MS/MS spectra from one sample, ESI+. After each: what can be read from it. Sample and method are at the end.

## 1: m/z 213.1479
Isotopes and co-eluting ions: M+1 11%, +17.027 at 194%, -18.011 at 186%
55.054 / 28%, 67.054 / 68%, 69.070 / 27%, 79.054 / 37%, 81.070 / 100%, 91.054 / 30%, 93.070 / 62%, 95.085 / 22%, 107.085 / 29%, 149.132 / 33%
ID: Ion formula C12H21O3+; adduct and structure open. Retention time: 123 s. Energy setting: 35.
Peak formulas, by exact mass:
55.054 C4H7+
67.054 C5H7+
69.070 C5H9+
79.054 C6H7+
81.070 C6H9+
91.054 C7H7+
93.070 C7H9+
95.085 C7H11+
107.085 C8H11+
149.132 C11H17+ loss of CH2O2 + H2O

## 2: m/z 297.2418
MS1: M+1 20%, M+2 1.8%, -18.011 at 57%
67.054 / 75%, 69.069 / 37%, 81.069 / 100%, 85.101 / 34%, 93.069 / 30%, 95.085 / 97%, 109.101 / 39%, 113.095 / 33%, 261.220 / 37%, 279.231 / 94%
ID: Ion formula C18H33O3+; adduct and structure open. Retention time: 124 s. Energy setting: 35.
Peak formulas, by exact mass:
67.054 C5H7+
69.069 C5H9+
81.069 C6H9+
85.101 C6H13+
93.069 C7H9+
95.085 C7H11+
109.101 C8H13+
113.095 C7H13O+
261.220 C18H29O+ loss of 2 H2O
279.231 C18H31O2+ loss of H2O

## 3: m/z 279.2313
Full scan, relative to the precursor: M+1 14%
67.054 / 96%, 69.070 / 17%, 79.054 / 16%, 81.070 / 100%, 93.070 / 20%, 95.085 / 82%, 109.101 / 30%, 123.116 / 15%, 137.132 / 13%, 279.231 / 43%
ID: Ion formula C18H31O2+; adduct and structure open. Retention time: 124 s. Energy setting: 35.
Peak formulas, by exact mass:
67.054 C5H7+
69.070 C5H9+
79.054 C6H7+
81.070 C6H9+
93.070 C7H9+
95.085 C7H11+
109.101 C8H13+
123.116 C9H15+
137.132 C10H17+
279.231 C18H31O2+ (precursor)

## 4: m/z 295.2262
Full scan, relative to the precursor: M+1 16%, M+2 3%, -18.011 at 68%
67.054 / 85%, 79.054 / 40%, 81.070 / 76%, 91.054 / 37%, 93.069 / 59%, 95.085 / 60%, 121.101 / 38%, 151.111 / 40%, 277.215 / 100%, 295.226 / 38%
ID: Ion formula C18H31O3+; adduct and structure open. Retention time: 124 s. Energy setting: 35.
Peak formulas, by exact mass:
67.054 C5H7+
79.054 C6H7+
81.070 C6H9+
91.054 C7H7+
93.069 C7H9+
95.085 C7H11+
121.101 C9H13+
151.111 C10H15O+
277.215 C18H29O2+ loss of H2O
295.226 C18H31O3+ (precursor)

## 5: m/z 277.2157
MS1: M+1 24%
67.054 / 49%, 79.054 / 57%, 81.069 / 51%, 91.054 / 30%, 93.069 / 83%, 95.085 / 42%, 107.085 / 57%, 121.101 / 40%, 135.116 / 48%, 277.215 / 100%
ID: Ion formula C18H29O2+; adduct and structure open. Retention time: 124 s. Energy setting: 35.
Peak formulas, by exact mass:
67.054 C5H7+
79.054 C6H7+
81.069 C6H9+
91.054 C7H7+
93.069 C7H9+
95.085 C7H11+
107.085 C8H11+
121.101 C9H13+
135.116 C10H15+
277.215 C18H29O2+ (precursor)

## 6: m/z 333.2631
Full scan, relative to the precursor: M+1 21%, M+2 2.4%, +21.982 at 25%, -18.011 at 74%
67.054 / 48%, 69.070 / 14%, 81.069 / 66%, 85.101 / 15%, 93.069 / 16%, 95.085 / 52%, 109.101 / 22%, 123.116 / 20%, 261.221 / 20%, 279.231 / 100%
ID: Ion formula C18H37O5+; adduct and structure open. Likely class: Fatty Acyls. Retention time: 124 s. Energy setting: 35.
Peak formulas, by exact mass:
67.054 C5H7+
69.070 C5H9+
81.069 C6H9+
85.101 C6H13+
93.069 C7H9+
95.085 C7H11+
109.101 C8H13+
123.116 C9H15+
261.221 C18H29O+ loss of H8O4
279.231 C18H31O2+ loss of 3 H2O

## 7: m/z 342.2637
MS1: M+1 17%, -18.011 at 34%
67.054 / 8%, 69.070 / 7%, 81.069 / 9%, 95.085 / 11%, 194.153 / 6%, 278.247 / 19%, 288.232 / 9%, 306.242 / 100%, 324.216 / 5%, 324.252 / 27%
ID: Ion formula C19H36NO4+; adduct and structure open. Retention time: 125 s. Energy setting: 35.
Peak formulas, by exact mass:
67.054 C5H7+
69.070 C5H9+
81.069 C6H9+
95.085 C7H11+
194.153 C12H20NO+
278.247 C18H32NO+ loss of CH2O2 + H2O
288.232 C19H30NO+ loss of 3 H2O
306.242 C19H32NO2+ loss of 2 H2O
324.252 C19H34NO3+ loss of H2O

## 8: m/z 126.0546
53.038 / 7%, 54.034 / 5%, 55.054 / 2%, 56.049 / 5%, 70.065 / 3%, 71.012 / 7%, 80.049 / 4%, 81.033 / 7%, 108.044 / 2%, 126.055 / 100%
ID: Ion C6H8NO2+, likely [M+H]+ of C6H7NO2; structure open. Retention time: 125 s. Energy setting: 35.
Peak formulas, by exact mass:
53.038 C4H5+ loss of C2H3NO2
54.034 C3H4N+ loss of C3H4O2
55.054 C4H7+ loss of C2HNO2
56.049 C3H6N+ loss of C3H2O2
70.065 C4H8N+ loss of C2O2
71.012 C3H3O2+ loss of C3H5N
80.049 C5H6N+ loss of CH2O2
81.033 C5H5O+ loss of CH3NO
108.044 C6H6NO+ loss of H2O
126.055 C6H8NO2+ (precursor)
Ranked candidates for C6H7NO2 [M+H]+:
2-methyl-4H-1,4-oxazepin-5-one, CC1=CNC(=O)C=CO1, p=0.06
Cc1occc(=O)c1N (in silico), p=0.04
Cc1c(N)occc1=O (in silico), p=0.03
none of these, p=0.87

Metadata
Species: Homo sapiens
Acquired on: Obitrap ID-X Tribrid
Study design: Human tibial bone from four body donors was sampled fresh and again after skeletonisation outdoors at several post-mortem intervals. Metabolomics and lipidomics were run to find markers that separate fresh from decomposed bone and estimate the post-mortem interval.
Method: HILIC, positive ESI, metabolomics
Time: 872 days post-mortem
Clinical group: deceased body donor
Decomposition stage: Skeletonised
Material: tibial bone
Project: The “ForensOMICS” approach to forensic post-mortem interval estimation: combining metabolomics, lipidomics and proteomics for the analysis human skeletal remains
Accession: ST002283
